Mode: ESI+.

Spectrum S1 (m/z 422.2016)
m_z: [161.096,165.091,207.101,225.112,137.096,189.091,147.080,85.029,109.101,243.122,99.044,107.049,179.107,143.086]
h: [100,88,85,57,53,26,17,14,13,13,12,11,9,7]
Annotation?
Level 3: related to the [M+NH4]+ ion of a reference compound, CC1=C(COC2OC(CO)C(O)C(O)C2O)C(C(CO)C(=O)O)CC1, with +C2H2O (+42.0106 Da). Ion C18H32NO10+, neutral C18H28O10. The link is tentative. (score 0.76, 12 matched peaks). RT = 83 s.
Assigned peaks: 225.112 C12H17O4+ loss of C6H15NO6; 207.101 C12H15O3+; 189.091 C12H13O2+; 179.107 C11H15O2+; 165.091 C10H13O2+; 161.096 C11H13O+; 147.080 C10H11O+; 137.096 C9H13O+; 109.101 C8H13+

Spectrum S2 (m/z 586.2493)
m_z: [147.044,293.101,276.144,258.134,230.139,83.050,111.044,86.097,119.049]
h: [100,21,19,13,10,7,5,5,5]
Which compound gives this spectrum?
C27H40NO13+; most likely C27H39NO13 as [M+H]+. No structure assigned. RT = 86 s.
Assigned peaks: 293.101 C15H17O6+; 276.144 C12H22NO6+; 258.134 C12H20NO5+; 230.139 C11H20NO4+; 147.044 C9H7O2+; 119.049 C8H7O+; 111.044 C6H7O2+; 86.097 C5H12N+; 83.050 C5H7O+

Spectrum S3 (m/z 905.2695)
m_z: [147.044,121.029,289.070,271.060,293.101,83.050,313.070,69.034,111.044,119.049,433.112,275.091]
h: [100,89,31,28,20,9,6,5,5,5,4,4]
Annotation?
C42H49O22+; most likely C42H48O22 as [M+H]+. No structure assigned. RT = 88 s.
Assigned peaks: 433.112 C21H21O10+; 313.070 C17H13O6+; 293.101 C15H17O6+; 289.070 C15H13O6+; 275.091 C15H15O5+; 271.060 C15H11O5+; 147.044 C9H7O2+; 121.029 C7H5O2+; 119.049 C8H7O+; 111.044 C6H7O2+; 83.050 C5H7O+; 69.034 C4H5O+

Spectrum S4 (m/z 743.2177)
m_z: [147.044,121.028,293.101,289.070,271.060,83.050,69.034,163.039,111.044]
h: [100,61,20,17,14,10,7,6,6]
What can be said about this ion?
Composition C36H39O17+; not identified further. RT = 88 s.
Assigned peaks: 293.101 C15H17O6+; 289.070 C15H13O6+; 271.060 C15H11O5+; 163.039 C9H7O3+; 147.044 C9H7O2+; 121.028 C7H5O2+; 111.044 C6H7O2+; 83.050 C5H7O+; 69.034 C4H5O+

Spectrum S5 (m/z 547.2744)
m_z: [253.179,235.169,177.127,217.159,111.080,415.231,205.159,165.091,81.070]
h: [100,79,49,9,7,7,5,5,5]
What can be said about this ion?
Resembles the [M+H]+ spectrum of Eriojaposide A (CC1=CC(=O)CC(C)(C)C1C=CC(C)OC1OC(COC2OCC(O)C(O)C2O)C(O)C(O)C1O, m/z 503.2487); the precursor differs by +C2H4O. Formula C26H42O12, [M+H]+. The scaffold is a hypothesis. RT = 91 s.
Assigned peaks: 415.231 C21H35O8+ loss of C5H8O4; 253.179 C15H25O3+; 235.169 C15H23O2+; 217.159 C15H21O+; 177.127 C12H17O+; 165.091 C10H13O2+; 111.080 C7H11O+; 81.070 C6H9+

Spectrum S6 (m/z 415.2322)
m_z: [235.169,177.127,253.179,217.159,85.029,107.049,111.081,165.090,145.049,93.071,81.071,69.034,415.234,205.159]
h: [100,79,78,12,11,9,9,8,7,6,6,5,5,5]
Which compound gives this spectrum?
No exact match. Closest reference: 3,5,5-Trimethyl-4-[3-(beta-D-glucopyranosyloxy)butyl]-2-cyclohexene-1-one, CC1=CC(=O)CC(C)(C)C1CCC(C)OC1OC(CO)C(O)C(O)C1O ([M+H]+ 373.2221), shifted by +42.0106 (+C2H2O). Ion C21H35O8+, neutral C21H34O8. The scaffold is a hypothesis. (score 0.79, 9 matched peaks). RT = 91 s.
Assigned peaks: 415.234 precursor; 253.179 C15H25O3+ loss of C6H10O5; 235.169 C15H23O2+ loss of C6H12O6; 217.159 C15H21O+ loss of C6H14O7; 177.127 C12H17O+; 165.090 C10H13O2+; 145.049 C6H9O4+; 111.081 C7H11O+; 85.029 C4H5O2+; 81.071 C6H9+

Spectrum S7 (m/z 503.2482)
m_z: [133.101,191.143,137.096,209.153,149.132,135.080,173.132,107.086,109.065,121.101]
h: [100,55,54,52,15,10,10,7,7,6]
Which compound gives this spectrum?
C24H39O11+; most likely C24H38O11 as [M+H]+. No structure assigned. RT = 94 s.
Assigned peaks: 209.153 C13H21O2+; 191.143 C13H19O+; 173.132 C13H17+; 149.132 C11H17+; 137.096 C9H13O+; 135.080 C9H11O+; 133.101 C10H13+; 121.101 C9H13+; 109.065 C7H9O+; 107.086 C8H11+
Structure candidates for C24H38O11 [M+H]+, most likely first: 27% Eriojaposide A, CC1=CC(=O)CC(C)(C)C1C=CC(C)OC1OC(COC2OCC(O)C(O)C2O)C(O)C(O)C1O; 10% CC1=CC(=O)CC(C)(C)C1C=CC(C)OC1OC(COC2OC(CO)C(O)C2O)C(O)C(O)C1O; 8% 3-Oxo-alpha-ionol 9-[apiosyl-(1->6)-glucoside], CC1=CC(=O)CC(C)(C)C1C=CC(C)OC1OC(COC2OCC(O)(CO)C2O)C(O)C(O)C1O; 55% something else

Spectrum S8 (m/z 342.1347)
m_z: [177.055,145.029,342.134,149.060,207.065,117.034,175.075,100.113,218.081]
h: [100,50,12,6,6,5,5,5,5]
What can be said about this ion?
Composition C19H20NO5+; not identified further. RT = 94 s.
Assigned peaks: 342.134 precursor; 218.081 C12H12NO3+ loss of C7H8O2; 207.065 C11H11O4+ loss of C8H9NO; 177.055 C10H9O3+ loss of C9H11NO2; 175.075 C11H11O2+ loss of C8H9NO3; 149.060 C9H9O2+ loss of C10H11NO3; 145.029 C9H5O2+ loss of C10H15NO3; 117.034 C8H5O+

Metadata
Organism or sample type: Solanum tuberosum
Instrument: Orbitrap
Material: tuber skin (periderm)
Extract: methanol with 1% acetic acid
Accession: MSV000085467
